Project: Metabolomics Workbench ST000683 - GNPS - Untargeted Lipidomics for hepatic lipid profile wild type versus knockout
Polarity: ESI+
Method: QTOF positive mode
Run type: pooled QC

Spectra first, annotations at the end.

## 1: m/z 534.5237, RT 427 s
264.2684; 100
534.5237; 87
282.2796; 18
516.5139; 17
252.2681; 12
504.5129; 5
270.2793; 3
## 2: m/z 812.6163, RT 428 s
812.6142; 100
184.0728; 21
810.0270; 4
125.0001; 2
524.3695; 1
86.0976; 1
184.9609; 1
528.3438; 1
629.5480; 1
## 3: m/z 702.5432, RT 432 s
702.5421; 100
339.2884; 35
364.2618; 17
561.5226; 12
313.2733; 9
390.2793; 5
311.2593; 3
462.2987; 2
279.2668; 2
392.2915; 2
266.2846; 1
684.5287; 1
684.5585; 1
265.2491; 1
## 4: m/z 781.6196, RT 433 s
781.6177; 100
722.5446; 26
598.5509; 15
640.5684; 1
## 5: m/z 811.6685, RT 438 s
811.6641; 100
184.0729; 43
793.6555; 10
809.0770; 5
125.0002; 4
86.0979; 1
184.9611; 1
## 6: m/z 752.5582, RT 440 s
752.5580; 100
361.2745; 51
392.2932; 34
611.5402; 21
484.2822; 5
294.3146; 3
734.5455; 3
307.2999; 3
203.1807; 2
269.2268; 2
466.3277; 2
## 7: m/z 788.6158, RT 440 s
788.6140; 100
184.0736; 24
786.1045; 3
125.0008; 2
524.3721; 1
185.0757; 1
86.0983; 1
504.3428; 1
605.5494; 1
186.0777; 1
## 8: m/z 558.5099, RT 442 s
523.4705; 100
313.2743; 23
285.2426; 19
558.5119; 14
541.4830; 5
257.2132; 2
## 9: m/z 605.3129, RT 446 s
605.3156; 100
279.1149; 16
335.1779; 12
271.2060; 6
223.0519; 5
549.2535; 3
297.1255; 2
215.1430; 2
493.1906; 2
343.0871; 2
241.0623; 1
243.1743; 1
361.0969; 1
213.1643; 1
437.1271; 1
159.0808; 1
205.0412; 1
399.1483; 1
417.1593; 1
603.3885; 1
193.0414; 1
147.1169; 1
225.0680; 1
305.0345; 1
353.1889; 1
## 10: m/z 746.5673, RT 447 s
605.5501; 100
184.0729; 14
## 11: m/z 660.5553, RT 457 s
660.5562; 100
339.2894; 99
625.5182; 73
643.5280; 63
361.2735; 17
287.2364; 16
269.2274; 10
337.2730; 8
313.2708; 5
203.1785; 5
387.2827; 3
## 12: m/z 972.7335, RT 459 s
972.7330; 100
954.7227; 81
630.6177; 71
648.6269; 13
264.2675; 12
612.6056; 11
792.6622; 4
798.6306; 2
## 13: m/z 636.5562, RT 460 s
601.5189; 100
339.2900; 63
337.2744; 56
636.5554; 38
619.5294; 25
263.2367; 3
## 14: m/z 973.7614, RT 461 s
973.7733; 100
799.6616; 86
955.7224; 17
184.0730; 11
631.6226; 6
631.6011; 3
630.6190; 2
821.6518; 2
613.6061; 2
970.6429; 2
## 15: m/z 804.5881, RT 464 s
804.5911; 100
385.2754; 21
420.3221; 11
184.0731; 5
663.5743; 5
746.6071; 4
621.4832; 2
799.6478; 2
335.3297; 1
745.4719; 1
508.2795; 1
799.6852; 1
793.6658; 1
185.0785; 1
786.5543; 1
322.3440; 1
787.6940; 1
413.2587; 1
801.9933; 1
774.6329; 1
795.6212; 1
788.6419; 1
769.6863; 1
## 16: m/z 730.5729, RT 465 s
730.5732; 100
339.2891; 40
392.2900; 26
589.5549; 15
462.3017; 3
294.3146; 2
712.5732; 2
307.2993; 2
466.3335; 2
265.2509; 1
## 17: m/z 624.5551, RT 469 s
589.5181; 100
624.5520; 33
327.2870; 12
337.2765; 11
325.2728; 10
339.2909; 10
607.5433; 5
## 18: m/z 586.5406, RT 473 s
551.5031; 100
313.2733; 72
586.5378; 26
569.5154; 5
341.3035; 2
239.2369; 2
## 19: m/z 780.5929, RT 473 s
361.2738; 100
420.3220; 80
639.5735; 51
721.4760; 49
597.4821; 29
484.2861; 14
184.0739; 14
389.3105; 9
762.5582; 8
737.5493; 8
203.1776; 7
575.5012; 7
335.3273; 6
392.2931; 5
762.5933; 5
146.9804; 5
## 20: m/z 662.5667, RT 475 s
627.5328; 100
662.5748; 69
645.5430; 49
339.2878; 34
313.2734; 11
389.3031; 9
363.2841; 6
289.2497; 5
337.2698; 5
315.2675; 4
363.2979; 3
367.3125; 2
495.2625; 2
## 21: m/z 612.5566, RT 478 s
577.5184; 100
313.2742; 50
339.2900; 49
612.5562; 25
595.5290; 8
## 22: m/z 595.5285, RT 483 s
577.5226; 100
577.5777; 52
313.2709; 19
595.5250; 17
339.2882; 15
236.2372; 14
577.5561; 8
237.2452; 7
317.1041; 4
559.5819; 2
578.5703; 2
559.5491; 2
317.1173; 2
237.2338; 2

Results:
1 (534.5237): Ion formula C35H68NO2+; adduct and structure open. Class: Sphingolipids. Confidence 1.00.
2 (812.6163): Peaks explained: 184.0728 C5H15NO4P+, 125.0001 C2H6O4P+. PC 38:3, C46H86NO8P, [M+H]+; phosphatidylcholine by its class-specific fragments.
3 (702.5432): C39H77NO7P+; most likely C39H76NO7P as [M+H]+. No structure assigned. Class: Glycerophospholipids. Confidence 1.00.
4 (781.6196): C43H87N2NaO6P+; most likely C43H87N2O6P as [M+Na]+. No structure assigned. Class: Sphingolipids.
5 (811.6685): Level 3: SM 42:3;O2 | C47H91N2O6P | [M+H]+.
6 (752.5582): [M+H]+ of PE O-38:5, C43H78NO7P.
7 (788.6158): Fragments: 524.3721 C26H55NO7P+, 184.0736 C5H15NO4P+, 125.0008 C2H6O4P+. Lipid: PC 36:1 (C44H86NO8P, [M+H]+).
8 (558.5099): diacylglycerol; DG 14:0_16:0; C33H64O5; [M+NH4]+.
9 (605.3129): Putatively Bis (2,4-di-tert-butylphenyl) pentaerythritol diphosphite (C33H50O6P2, [M+H]+): P1(Oc2ccc(C(C)(C)C)cc2C(C)(C)C)OCC2(COP(Oc3ccc(C(C)(C)C)cc3C(C)(C)C)OC2)CO1
10 (746.5673): Main product ions: 605.5501 C39H73O4+, 184.0729 C5H15NO4P+. Ion formula C41H81NO8P+; adduct and structure open. Class: Glycerophospholipids. Confidence 1.00.
11 (660.5553): diacylglycerol; DG 18:1_20:4; C41H70O5; [M+NH4]+.
12 (972.7335): [M+H]+ of Hex2Cer 18:1;O2/24:1, C54H101NO13; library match, given at the level the spectrum supports. Belongs to dihexosylceramide.
13 (636.5562): Assigned ions: 619.5294 C39H71O5+, 601.5189 C39H69O4+, 339.2900 C21H39O3+, 337.2744 C21H37O3+. Fragments are those of a diacylglycerol. Mass fits DG 18:1_18:2, C39H70O5, as [M+NH4]+. Chain lengths come from the fragments; sn-positions and double-bond positions are open.
14 (973.7614): Unassigned.
15 (804.5881): Ion formula C47H83NO7P+; adduct and structure open. Class: Glycerophospholipids. Confidence 0.95.
16 (730.5729): Ion formula C41H81NO7P+; adduct and structure open. Class: Glycerophospholipids. Confidence 1.00.
17 (624.5551): Tentative composition C38H74NO5+.
18 (586.5406): DG 16:0_16:0, C35H68O5, [M+NH4]+; diacylglycerol by its class-specific fragments.
19 (780.5929): Ion formula C45H83NO7P+; adduct and structure open. Class: Glycerophospholipids. Confidence 1.00.
20 (662.5667): C41H76NO5+; most likely C41H72O5 as [M+NH4]+. No structure assigned. Class: Glycerolipids.
21 (612.5566): Level 3: DG 16:0_18:1 | C37H70O5 | [M+NH4]+.
22 (595.5285): C37H71O5+; most likely C37H70O5 as [M+H]+. No structure assigned. Class: Glycerolipids.
